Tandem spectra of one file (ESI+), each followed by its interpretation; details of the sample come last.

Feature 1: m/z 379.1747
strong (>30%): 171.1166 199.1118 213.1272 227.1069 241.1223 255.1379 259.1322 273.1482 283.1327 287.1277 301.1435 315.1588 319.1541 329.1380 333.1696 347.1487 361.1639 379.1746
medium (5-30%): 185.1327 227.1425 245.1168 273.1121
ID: The ion is C20H27O7+. Retention 454 s.
Peak assignments: 171.1166: C13H15+; 185.1327: C14H17+; 199.1118: C14H15O+; 213.1272: C15H17O+; 227.1069: C15H15O2+; 227.1425: C16H19O+; 241.1223: C16H17O2+; 245.1168: C15H17O3+; 255.1379: C17H19O2+; 259.1322: C16H19O3+; 273.1121: C16H17O4+; 273.1482: C17H21O3+; 283.1327: C18H19O3+ loss of C2H8O4; 287.1277: C17H19O4+ loss of C3H8O3; 301.1435: C18H21O4+ loss of C2H6O3; 315.1588: C19H23O4+ loss of CH2O2 + H2O; 319.1541: C18H23O5+ loss of C2H4O2; 329.1380: C19H21O5+ loss of CH6O2; 333.1696: C19H25O5+ loss of CH2O2; 347.1487: C19H23O6+ loss of CH4O; 361.1639: C20H25O6+ loss of H2O; 379.1746: precursor

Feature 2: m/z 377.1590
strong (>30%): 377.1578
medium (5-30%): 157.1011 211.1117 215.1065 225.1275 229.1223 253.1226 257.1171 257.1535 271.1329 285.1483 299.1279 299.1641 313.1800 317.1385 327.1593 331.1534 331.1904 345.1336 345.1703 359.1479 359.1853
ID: The ion is C20H25O7+. Possibly formed in the source. Retention 454 s.
Peak assignments: 157.1011: C12H13+; 211.1117: C15H15O+; 215.1065: C14H15O2+; 225.1275: C16H17O+; 229.1223: C15H17O2+; 253.1226: C17H17O2+; 257.1171: C16H17O3+; 257.1535: C17H21O2+; 271.1329: C17H19O3+; 285.1483: C18H21O3+ loss of C2H4O4; 299.1279: C18H19O4+ loss of C2H6O3; 299.1641: C19H23O3+ loss of CH2O4; 317.1385: C18H21O5+ loss of C2H4O2; 331.1534: C19H23O5+ loss of CH2O2; 345.1336: C19H21O6+ loss of CH4O; 359.1479: C20H23O6+ loss of H2O; 377.1578: precursor

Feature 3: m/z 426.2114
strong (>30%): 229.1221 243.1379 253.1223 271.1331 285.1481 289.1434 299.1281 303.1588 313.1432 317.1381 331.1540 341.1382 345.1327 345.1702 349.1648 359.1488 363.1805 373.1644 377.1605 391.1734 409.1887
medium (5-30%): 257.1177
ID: C21H32NO8+; most likely C21H28O8 as [M+NH4]+. No structure assigned. Retention 456 s.
Peak assignments: 229.1221: C15H17O2+; 243.1379: C16H19O2+; 285.1481: C18H21O3+; 289.1434: C17H21O4+; 299.1281: C18H19O4+; 303.1588: C18H23O4+; 313.1432: C19H21O4+; 317.1381: C18H21O5+; 331.1540: C19H23O5+ loss of C2H9NO3; 341.1382: C20H21O5+ loss of CH11NO3; 345.1327: C19H21O6+ loss of C2H11NO2; 345.1702: C20H25O5+ loss of CH7NO3; 349.1648: C19H25O6+ loss of C2H7NO2; 359.1488: C20H23O6+ loss of CH9NO2; 363.1805: C20H27O6+ loss of CH5NO2; 373.1644: C21H25O6+ loss of 2 H2O + NH3; 377.1605: C20H25O7+ loss of CH7NO

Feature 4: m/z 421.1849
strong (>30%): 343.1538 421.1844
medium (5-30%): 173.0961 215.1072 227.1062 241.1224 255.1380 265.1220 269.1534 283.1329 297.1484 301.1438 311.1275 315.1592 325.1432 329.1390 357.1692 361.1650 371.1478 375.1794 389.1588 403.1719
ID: The ion is C22H29O8+. Retention 458 s.
Peak assignments: 173.0961: C12H13O+; 215.1072: C14H15O2+; 227.1062: C15H15O2+; 241.1224: C16H17O2+; 255.1380: C17H19O2+; 269.1534: C18H21O2+; 283.1329: C18H19O3+; 297.1484: C19H21O3+; 301.1438: C18H21O4+; 311.1275: C19H19O4+; 315.1592: C19H23O4+; 325.1432: C20H21O4+ loss of C2H8O4; 329.1390: C19H21O5+ loss of C3H8O3; 343.1538: C20H23O5+ loss of C2H6O3; 357.1692: C21H25O5+ loss of CH2O2 + H2O; 361.1650: C20H25O6+ loss of C2H4O2; 371.1478: C21H23O6+ loss of CH6O2; 375.1794: C21H27O6+ loss of CH2O2; 389.1588: C21H25O7+ loss of CH4O; 421.1844: precursor

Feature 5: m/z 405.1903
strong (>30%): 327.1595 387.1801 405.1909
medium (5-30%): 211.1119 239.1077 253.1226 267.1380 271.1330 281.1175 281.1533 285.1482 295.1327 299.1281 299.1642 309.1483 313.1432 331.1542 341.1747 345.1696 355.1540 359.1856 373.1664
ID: C22H29O7+; most likely C22H28O7 as [M+H]+. No structure assigned. Retention 458 s.
Peak assignments: 211.1119: C15H15O+; 253.1226: C17H17O2+; 267.1380: C18H19O2+; 271.1330: C17H19O3+; 281.1533: C19H21O2+; 285.1482: C18H21O3+; 295.1327: C19H19O3+; 299.1281: C18H19O4+; 299.1642: C19H23O3+; 309.1483: C20H21O3+ loss of C2H8O4; 313.1432: C19H21O4+ loss of C3H8O3; 327.1595: C20H23O4+ loss of C2H6O3; 331.1542: C19H23O5+ loss of C3H6O2; 341.1747: C21H25O4+ loss of CH2O2 + H2O; 345.1696: C20H25O5+ loss of C2H4O2; 355.1540: C21H23O5+ loss of CH6O2; 359.1856: C21H27O5+ loss of CH2O2; 387.1801: C22H27O6+ loss of H2O; 405.1909: precursor

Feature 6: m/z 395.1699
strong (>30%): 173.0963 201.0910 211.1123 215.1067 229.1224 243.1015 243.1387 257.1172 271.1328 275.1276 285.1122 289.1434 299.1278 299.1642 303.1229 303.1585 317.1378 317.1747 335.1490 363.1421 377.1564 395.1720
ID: C20H27O8+; most likely C20H26O8 as [M+H]+. No structure assigned. Retention 459 s.
Peak assignments: 173.0963: C12H13O+; 201.0910: C13H13O2+; 211.1123: C15H15O+; 215.1067: C14H15O2+; 229.1224: C15H17O2+; 243.1015: C15H15O3+; 243.1387: C16H19O2+; 257.1172: C16H17O3+; 271.1328: C17H19O3+; 275.1276: C16H19O4+; 285.1122: C17H17O4+; 289.1434: C17H21O4+; 299.1278: C18H19O4+ loss of C2H8O4; 299.1642: C19H23O3+ loss of CH4O5; 303.1229: C17H19O5+ loss of C3H8O3; 303.1585: C18H23O4+ loss of C2H4O4; 317.1378: C18H21O5+ loss of C2H6O3; 317.1747: C19H25O4+ loss of CH2O4; 335.1490: C18H23O6+ loss of C2H4O2; 395.1720: precursor

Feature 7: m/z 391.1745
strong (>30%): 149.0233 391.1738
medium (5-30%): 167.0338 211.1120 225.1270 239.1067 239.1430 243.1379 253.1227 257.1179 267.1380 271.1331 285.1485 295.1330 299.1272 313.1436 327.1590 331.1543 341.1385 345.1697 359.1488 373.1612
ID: The ion is C21H27O7+. Retention 459 s.
Peak assignments: 149.0233: C8H5O3+; 167.0338: C8H7O4+; 211.1120: C15H15O+; 225.1270: C16H17O+; 239.1067: C16H15O2+; 239.1430: C17H19O+; 243.1379: C16H19O2+; 253.1227: C17H17O2+; 257.1179: C16H17O3+; 267.1380: C18H19O2+; 271.1331: C17H19O3+; 285.1485: C18H21O3+; 295.1330: C19H19O3+ loss of C2H8O4; 299.1272: C18H19O4+ loss of C3H8O3; 313.1436: C19H21O4+ loss of C2H6O3; 327.1590: C20H23O4+ loss of CH2O2 + H2O; 331.1543: C19H23O5+ loss of C2H4O2; 341.1385: C20H21O5+ loss of CH6O2; 345.1697: C20H25O5+ loss of CH2O2; 359.1488: C20H23O6+ loss of CH4O; 391.1738: precursor

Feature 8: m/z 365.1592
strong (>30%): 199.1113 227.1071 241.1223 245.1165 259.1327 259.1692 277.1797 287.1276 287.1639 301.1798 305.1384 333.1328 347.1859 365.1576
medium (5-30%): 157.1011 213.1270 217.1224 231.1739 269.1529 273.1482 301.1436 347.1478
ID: The ion is C19H25O7+. Retention 459 s.
Peak assignments: 157.1011: C12H13+; 199.1113: C14H15O+; 213.1270: C15H17O+; 217.1224: C14H17O2+; 227.1071: C15H15O2+; 231.1739: C16H23O+; 241.1223: C16H17O2+; 245.1165: C15H17O3+; 259.1327: C16H19O3+; 259.1692: C17H23O2+; 269.1529: C18H21O2+ loss of CH4O5; 273.1482: C17H21O3+ loss of C2H4O4; 277.1797: C17H25O3+ loss of C2O4; 287.1276: C17H19O4+ loss of C2H6O3; 287.1639: C18H23O3+ loss of CH2O4; 301.1436: C18H21O4+ loss of CH2O2 + H2O; 305.1384: C17H21O5+ loss of C2H4O2; 333.1328: C18H21O6+ loss of CH4O; 365.1576: precursor

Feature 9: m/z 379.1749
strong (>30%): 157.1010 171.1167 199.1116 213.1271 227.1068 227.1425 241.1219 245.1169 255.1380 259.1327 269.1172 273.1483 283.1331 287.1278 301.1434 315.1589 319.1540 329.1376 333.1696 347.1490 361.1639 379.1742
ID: The ion is C20H27O7+. Retention 460 s.
Peak assignments: 157.1010: C12H13+; 171.1167: C13H15+; 199.1116: C14H15O+; 213.1271: C15H17O+; 227.1068: C15H15O2+; 227.1425: C16H19O+; 241.1219: C16H17O2+; 245.1169: C15H17O3+; 255.1380: C17H19O2+; 259.1327: C16H19O3+; 269.1172: C17H17O3+; 273.1483: C17H21O3+; 283.1331: C18H19O3+ loss of C2H8O4; 287.1278: C17H19O4+ loss of C3H8O3; 301.1434: C18H21O4+ loss of C2H6O3; 315.1589: C19H23O4+ loss of CH2O2 + H2O; 319.1540: C18H23O5+ loss of C2H4O2; 329.1376: C19H21O5+ loss of CH6O2; 333.1696: C19H25O5+ loss of CH2O2; 347.1490: C19H23O6+ loss of CH4O; 361.1639: C20H25O6+ loss of H2O; 379.1742: precursor

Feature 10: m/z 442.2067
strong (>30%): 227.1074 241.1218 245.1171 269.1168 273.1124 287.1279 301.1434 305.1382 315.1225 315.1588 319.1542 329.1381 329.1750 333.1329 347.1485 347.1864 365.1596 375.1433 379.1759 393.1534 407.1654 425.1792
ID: The ion is C21H32NO9+. Retention 460 s.
Peak assignments: 227.1074: C15H15O2+; 241.1218: C16H17O2+; 245.1171: C15H17O3+; 301.1434: C18H21O4+; 305.1382: C17H21O5+; 315.1225: C18H19O5+; 315.1588: C19H23O4+; 319.1542: C18H23O5+; 329.1381: C19H21O5+; 329.1750: C20H25O4+; 333.1329: C18H21O6+; 347.1485: C19H23O6+ loss of C2H9NO3; 347.1864: C20H27O5+ loss of CH5NO4; 365.1596: C19H25O7+ loss of C2H7NO2; 375.1433: C20H23O7+ loss of CH9NO2; 379.1759: C20H27O7+ loss of CH5NO2; 393.1534: C20H25O8+ loss of CH7NO; 425.1792: C21H29O9+ loss of NH3

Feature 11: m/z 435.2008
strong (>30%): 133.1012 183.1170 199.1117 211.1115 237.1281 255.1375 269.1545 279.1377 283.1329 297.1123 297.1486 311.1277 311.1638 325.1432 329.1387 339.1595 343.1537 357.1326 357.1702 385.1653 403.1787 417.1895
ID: C23H31O8+; most likely C23H30O8 as [M+H]+. No structure assigned. Likely class: Prenol lipids. Retention 462 s.
Peak assignments: 133.1012: C10H13+; 183.1170: C14H15+; 199.1117: C14H15O+; 211.1115: C15H15O+; 237.1281: C17H17O+; 255.1375: C17H19O2+; 269.1545: C18H21O2+; 283.1329: C18H19O3+; 297.1486: C19H21O3+; 311.1638: C20H23O3+; 325.1432: C20H21O4+; 329.1387: C19H21O5+; 339.1595: C21H23O4+ loss of C2H8O4; 343.1537: C20H23O5+ loss of C3H8O3; 357.1326: C20H21O6+ loss of C3H10O2; 357.1702: C21H25O5+ loss of C2H6O3; 385.1653: C22H25O6+ loss of CH6O2; 417.1895: C23H29O7+ loss of H2O

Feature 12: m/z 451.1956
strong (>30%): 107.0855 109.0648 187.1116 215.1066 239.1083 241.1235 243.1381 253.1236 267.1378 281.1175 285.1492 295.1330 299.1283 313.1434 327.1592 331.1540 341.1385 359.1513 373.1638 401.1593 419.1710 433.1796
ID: The ion is C23H31O9+. Retention 463 s.
Peak assignments: 107.0855: C8H11+; 109.0648: C7H9O+; 187.1116: C13H15O+; 215.1066: C14H15O2+; 243.1381: C16H19O2+; 267.1378: C18H19O2+; 285.1492: C18H21O3+; 299.1283: C18H19O4+; 313.1434: C19H21O4+; 327.1592: C20H23O4+; 331.1540: C19H23O5+; 341.1385: C20H21O5+; 373.1638: C21H25O6+ loss of C2H6O3; 401.1593: C22H25O7+ loss of CH6O2; 419.1710: C22H27O8+ loss of CH4O

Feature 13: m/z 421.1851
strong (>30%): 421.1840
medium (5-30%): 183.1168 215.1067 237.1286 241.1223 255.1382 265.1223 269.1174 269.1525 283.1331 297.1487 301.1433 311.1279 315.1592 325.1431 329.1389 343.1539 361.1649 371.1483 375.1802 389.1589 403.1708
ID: The ion is C22H29O8+. Retention 464 s.
Peak assignments: 183.1168: C14H15+; 215.1067: C14H15O2+; 241.1223: C16H17O2+; 255.1382: C17H19O2+; 269.1174: C17H17O3+; 283.1331: C18H19O3+; 297.1487: C19H21O3+; 301.1433: C18H21O4+; 311.1279: C19H19O4+; 315.1592: C19H23O4+; 325.1431: C20H21O4+ loss of C2H8O4; 329.1389: C19H21O5+ loss of C3H8O3; 343.1539: C20H23O5+ loss of C2H6O3; 361.1649: C20H25O6+ loss of C2H4O2; 371.1483: C21H23O6+ loss of CH6O2; 375.1802: C21H27O6+ loss of CH2O2; 389.1589: C21H25O7+ loss of CH4O; 421.1840: precursor

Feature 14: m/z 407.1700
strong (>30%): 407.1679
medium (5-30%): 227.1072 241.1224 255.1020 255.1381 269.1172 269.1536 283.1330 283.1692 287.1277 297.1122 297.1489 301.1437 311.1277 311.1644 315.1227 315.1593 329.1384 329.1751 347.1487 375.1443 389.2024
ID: The ion is C21H27O8+. Retention 464 s.
Peak assignments: 227.1072: C15H15O2+; 241.1224: C16H17O2+; 255.1020: C16H15O3+; 255.1381: C17H19O2+; 269.1172: C17H17O3+; 269.1536: C18H21O2+; 283.1330: C18H19O3+; 283.1692: C19H23O2+; 287.1277: C17H19O4+; 297.1122: C18H17O4+; 297.1489: C19H21O3+; 301.1437: C18H21O4+; 311.1277: C19H19O4+ loss of C2H8O4; 311.1644: C20H23O3+ loss of CH4O5; 315.1227: C18H19O5+ loss of C3H8O3; 315.1593: C19H23O4+ loss of C2H4O4; 329.1384: C19H21O5+ loss of C2H6O3; 329.1751: C20H25O4+ loss of CH2O4; 347.1487: C19H23O6+ loss of C2H4O2; 375.1443: C20H23O7+ loss of CH4O; 407.1679: precursor

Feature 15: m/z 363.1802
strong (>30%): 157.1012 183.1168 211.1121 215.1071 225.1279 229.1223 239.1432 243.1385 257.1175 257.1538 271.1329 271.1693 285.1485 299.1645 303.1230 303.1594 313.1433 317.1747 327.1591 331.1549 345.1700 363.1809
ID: The ion is C20H27O6+. Retention 464 s.
Peak assignments: 157.1012: C12H13+; 183.1168: C14H15+; 211.1121: C15H15O+; 215.1071: C14H15O2+; 225.1279: C16H17O+; 229.1223: C15H17O2+; 239.1432: C17H19O+; 243.1385: C16H19O2+; 257.1175: C16H17O3+; 257.1538: C17H21O2+; 271.1329: C17H19O3+ loss of C3H8O3; 271.1693: C18H23O2+ loss of C2H4O4; 285.1485: C18H21O3+ loss of C2H6O3; 299.1645: C19H23O3+ loss of CH2O2 + H2O; 303.1230: C17H19O5+ loss of C3H8O; 303.1594: C18H23O4+ loss of C2H4O2; 313.1433: C19H21O4+ loss of CH6O2; 317.1747: C19H25O4+ loss of CH2O2; 327.1591: C20H23O4+ loss of 2 H2O; 331.1549: C19H23O5+ loss of CH4O; 345.1700: C20H25O5+ loss of H2O; 363.1809: precursor

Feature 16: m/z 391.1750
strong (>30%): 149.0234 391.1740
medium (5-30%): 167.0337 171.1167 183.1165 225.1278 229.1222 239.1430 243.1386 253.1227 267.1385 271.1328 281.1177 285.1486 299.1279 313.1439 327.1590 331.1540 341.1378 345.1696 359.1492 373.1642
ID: The ion is C21H27O7+. Retention 465 s.
Peak assignments: 149.0234: C8H5O3+; 167.0337: C8H7O4+; 171.1167: C13H15+; 183.1165: C14H15+; 225.1278: C16H17O+; 229.1222: C15H17O2+; 239.1430: C17H19O+; 243.1386: C16H19O2+; 253.1227: C17H17O2+; 267.1385: C18H19O2+; 271.1328: C17H19O3+; 281.1177: C18H17O3+; 285.1486: C18H21O3+; 299.1279: C18H19O4+ loss of C3H8O3; 313.1439: C19H21O4+ loss of C2H6O3; 327.1590: C20H23O4+ loss of CH2O2 + H2O; 331.1540: C19H23O5+ loss of C2H4O2; 341.1378: C20H21O5+ loss of CH6O2; 345.1696: C20H25O5+ loss of CH2O2; 359.1492: C20H23O6+ loss of CH4O; 373.1642: C21H25O6+ loss of H2O; 391.1740: precursor

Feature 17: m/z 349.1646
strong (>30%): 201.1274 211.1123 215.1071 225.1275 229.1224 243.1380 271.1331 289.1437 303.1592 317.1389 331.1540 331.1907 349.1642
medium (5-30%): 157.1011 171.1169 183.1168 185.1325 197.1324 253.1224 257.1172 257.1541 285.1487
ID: The ion is C19H25O6+. Retention 466 s.
Peak assignments: 157.1011: C12H13+; 171.1169: C13H15+; 183.1168: C14H15+; 185.1325: C14H17+; 197.1324: C15H17+; 201.1274: C14H17O+; 211.1123: C15H15O+; 215.1071: C14H15O2+; 225.1275: C16H17O+; 229.1224: C15H17O2+; 243.1380: C16H19O2+; 253.1224: C17H17O2+ loss of C2H8O4; 257.1172: C16H17O3+ loss of C3H8O3; 257.1541: C17H21O2+ loss of C2H4O4; 271.1331: C17H19O3+ loss of C2H6O3; 285.1487: C18H21O3+ loss of CH2O2 + H2O; 289.1437: C17H21O4+ loss of C2H4O2; 303.1592: C18H23O4+ loss of CH2O2; 317.1389: C18H21O5+ loss of CH4O; 331.1540: C19H23O5+ loss of H2O; 349.1642: precursor

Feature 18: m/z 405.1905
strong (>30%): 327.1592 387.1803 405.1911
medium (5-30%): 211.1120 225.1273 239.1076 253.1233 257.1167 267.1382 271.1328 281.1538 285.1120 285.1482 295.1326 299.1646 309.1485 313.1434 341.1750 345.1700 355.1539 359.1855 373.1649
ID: C22H29O7+; most likely C22H28O7 as [M+H]+. No structure assigned. Retention 466 s.
Peak assignments: 211.1120: C15H15O+; 225.1273: C16H17O+; 239.1076: C16H15O2+; 253.1233: C17H17O2+; 257.1167: C16H17O3+; 267.1382: C18H19O2+; 271.1328: C17H19O3+; 281.1538: C19H21O2+; 285.1120: C17H17O4+; 285.1482: C18H21O3+; 295.1326: C19H19O3+; 299.1646: C19H23O3+; 309.1485: C20H21O3+ loss of C2H8O4; 313.1434: C19H21O4+ loss of C3H8O3; 327.1592: C20H23O4+ loss of C2H6O3; 341.1750: C21H25O4+ loss of CH2O2 + H2O; 345.1700: C20H25O5+ loss of C2H4O2; 355.1539: C21H23O5+ loss of CH6O2; 359.1855: C21H27O5+ loss of CH2O2; 373.1649: C21H25O6+ loss of CH4O; 387.1803: C22H27O6+ loss of H2O; 405.1911: precursor

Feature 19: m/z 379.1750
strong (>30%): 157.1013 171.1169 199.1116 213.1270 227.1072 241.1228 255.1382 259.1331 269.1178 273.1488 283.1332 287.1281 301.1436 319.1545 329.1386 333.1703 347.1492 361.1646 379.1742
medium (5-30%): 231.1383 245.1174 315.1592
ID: The ion is C20H27O7+. Retention 466 s.
Peak assignments: 157.1013: C12H13+; 171.1169: C13H15+; 199.1116: C14H15O+; 213.1270: C15H17O+; 227.1072: C15H15O2+; 231.1383: C15H19O2+; 241.1228: C16H17O2+; 245.1174: C15H17O3+; 255.1382: C17H19O2+; 259.1331: C16H19O3+; 269.1178: C17H17O3+; 273.1488: C17H21O3+; 283.1332: C18H19O3+ loss of C2H8O4; 287.1281: C17H19O4+ loss of C3H8O3; 301.1436: C18H21O4+ loss of C2H6O3; 315.1592: C19H23O4+ loss of CH2O2 + H2O; 319.1545: C18H23O5+ loss of C2H4O2; 329.1386: C19H21O5+ loss of CH6O2; 333.1703: C19H25O5+ loss of CH2O2; 347.1492: C19H23O6+ loss of CH4O; 361.1646: C20H25O6+ loss of H2O; 379.1742: precursor

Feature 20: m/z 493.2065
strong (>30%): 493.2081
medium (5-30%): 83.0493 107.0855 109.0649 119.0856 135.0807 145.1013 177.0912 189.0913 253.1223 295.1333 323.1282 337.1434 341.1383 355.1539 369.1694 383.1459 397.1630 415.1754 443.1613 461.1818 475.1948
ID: The ion is C25H33O10+. Retention 467 s.
Peak assignments: 83.0493: C5H7O+; 107.0855: C8H11+; 109.0649: C7H9O+; 119.0856: C9H11+; 135.0807: C9H11O+; 145.1013: C11H13+; 177.0912: C11H13O2+; 189.0913: C12H13O2+; 253.1223: C17H17O2+; 295.1333: C19H19O3+; 341.1383: C20H21O5+; 355.1539: C21H23O5+; 369.1694: C22H25O5+; 415.1754: C23H27O7+ loss of C2H6O3; 461.1818: C24H29O9+ loss of CH4O; 475.1948: C25H31O9+ loss of H2O; 493.2081: precursor

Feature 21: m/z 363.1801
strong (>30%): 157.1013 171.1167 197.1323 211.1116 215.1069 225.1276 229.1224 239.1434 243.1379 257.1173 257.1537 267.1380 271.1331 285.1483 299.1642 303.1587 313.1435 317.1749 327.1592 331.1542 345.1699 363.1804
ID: The ion is C20H27O6+. Retention 470 s.
Peak assignments: 157.1013: C12H13+; 171.1167: C13H15+; 197.1323: C15H17+; 211.1116: C15H15O+; 215.1069: C14H15O2+; 225.1276: C16H17O+; 229.1224: C15H17O2+; 239.1434: C17H19O+; 243.1379: C16H19O2+; 257.1173: C16H17O3+; 257.1537: C17H21O2+; 267.1380: C18H19O2+ loss of C2H8O4; 271.1331: C17H19O3+ loss of C3H8O3; 285.1483: C18H21O3+ loss of C2H6O3; 299.1642: C19H23O3+ loss of CH2O2 + H2O; 303.1587: C18H23O4+ loss of C2H4O2; 313.1435: C19H21O4+ loss of CH6O2; 317.1749: C19H25O4+ loss of CH2O2; 327.1592: C20H23O4+ loss of 2 H2O; 331.1542: C19H23O5+ loss of CH4O; 345.1699: C20H25O5+ loss of H2O; 363.1804: precursor

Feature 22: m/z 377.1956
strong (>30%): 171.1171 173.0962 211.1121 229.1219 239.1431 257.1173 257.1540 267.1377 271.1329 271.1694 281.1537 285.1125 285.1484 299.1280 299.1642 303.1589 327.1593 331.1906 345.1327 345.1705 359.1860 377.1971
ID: The ion is C21H29O6+. Retention 471 s.
Peak assignments: 171.1171: C13H15+; 173.0962: C12H13O+; 211.1121: C15H15O+; 229.1219: C15H17O2+; 239.1431: C17H19O+; 257.1173: C16H17O3+; 257.1540: C17H21O2+; 267.1377: C18H19O2+; 271.1329: C17H19O3+; 271.1694: C18H23O2+; 281.1537: C19H21O2+ loss of C2H8O4; 285.1484: C18H21O3+ loss of C3H8O3; 299.1280: C18H19O4+ loss of C3H10O2; 299.1642: C19H23O3+ loss of C2H6O3; 303.1589: C18H23O4+ loss of C3H6O2; 327.1593: C20H23O4+ loss of CH6O2; 331.1906: C20H27O4+ loss of CH2O2; 345.1705: C20H25O5+ loss of CH4O; 359.1860: C21H27O5+ loss of H2O; 377.1971: precursor

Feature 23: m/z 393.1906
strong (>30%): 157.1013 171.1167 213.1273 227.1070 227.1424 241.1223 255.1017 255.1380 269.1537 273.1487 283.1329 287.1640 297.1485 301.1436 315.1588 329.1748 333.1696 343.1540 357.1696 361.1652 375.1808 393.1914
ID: The ion is C21H29O7+. Retention 471 s.
Peak assignments: 157.1013: C12H13+; 171.1167: C13H15+; 213.1273: C15H17O+; 227.1070: C15H15O2+; 227.1424: C16H19O+; 241.1223: C16H17O2+; 255.1380: C17H19O2+; 269.1537: C18H21O2+; 273.1487: C17H21O3+; 283.1329: C18H19O3+; 287.1640: C18H23O3+; 297.1485: C19H21O3+ loss of C2H8O4; 301.1436: C18H21O4+ loss of C3H8O3; 315.1588: C19H23O4+ loss of C2H6O3; 329.1748: C20H25O4+ loss of CH2O2 + H2O; 333.1696: C19H25O5+ loss of C2H4O2; 343.1540: C20H23O5+ loss of CH6O2; 357.1696: C21H25O5+ loss of 2 H2O; 361.1652: C20H25O6+ loss of CH4O; 375.1808: C21H27O6+ loss of H2O; 393.1914: precursor

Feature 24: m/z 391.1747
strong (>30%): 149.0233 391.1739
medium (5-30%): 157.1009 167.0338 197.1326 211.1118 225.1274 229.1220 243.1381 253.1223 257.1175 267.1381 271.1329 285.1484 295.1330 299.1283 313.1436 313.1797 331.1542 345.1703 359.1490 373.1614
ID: The ion is C21H27O7+. Retention 471 s.
Peak assignments: 149.0233: C8H5O3+; 157.1009: C12H13+; 167.0338: C8H7O4+; 197.1326: C15H17+; 211.1118: C15H15O+; 225.1274: C16H17O+; 229.1220: C15H17O2+; 243.1381: C16H19O2+; 253.1223: C17H17O2+; 257.1175: C16H17O3+; 267.1381: C18H19O2+; 271.1329: C17H19O3+; 285.1484: C18H21O3+; 295.1330: C19H19O3+ loss of C2H8O4; 299.1283: C18H19O4+ loss of C3H8O3; 313.1436: C19H21O4+ loss of C2H6O3; 313.1797: C20H25O3+ loss of CH2O4; 331.1542: C19H23O5+ loss of C2H4O2; 345.1703: C20H25O5+ loss of CH2O2; 359.1490: C20H23O6+ loss of CH4O; 391.1739: precursor

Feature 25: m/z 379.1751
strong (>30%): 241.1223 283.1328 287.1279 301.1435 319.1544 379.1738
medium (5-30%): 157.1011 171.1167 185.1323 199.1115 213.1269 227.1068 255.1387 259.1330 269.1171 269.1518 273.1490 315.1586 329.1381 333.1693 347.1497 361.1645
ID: The ion is C20H27O7+. Retention 472 s.
Peak assignments: 157.1011: C12H13+; 171.1167: C13H15+; 185.1323: C14H17+; 199.1115: C14H15O+; 213.1269: C15H17O+; 227.1068: C15H15O2+; 241.1223: C16H17O2+; 255.1387: C17H19O2+; 259.1330: C16H19O3+; 269.1171: C17H17O3+; 273.1490: C17H21O3+; 283.1328: C18H19O3+ loss of C2H8O4; 287.1279: C17H19O4+ loss of C3H8O3; 301.1435: C18H21O4+ loss of C2H6O3; 315.1586: C19H23O4+ loss of CH2O2 + H2O; 319.1544: C18H23O5+ loss of C2H4O2; 329.1381: C19H21O5+ loss of CH6O2; 333.1693: C19H25O5+ loss of CH2O2; 347.1497: C19H23O6+ loss of CH4O; 361.1645: C20H25O6+ loss of H2O; 379.1738: precursor

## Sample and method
Source given for the study: environmental samples
MS platform: Q Exactive
Extract: solid phase extraction (PPL), methanol
Method: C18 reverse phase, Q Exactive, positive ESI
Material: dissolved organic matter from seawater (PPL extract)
Project: Lab ETNP 2017 and 2018
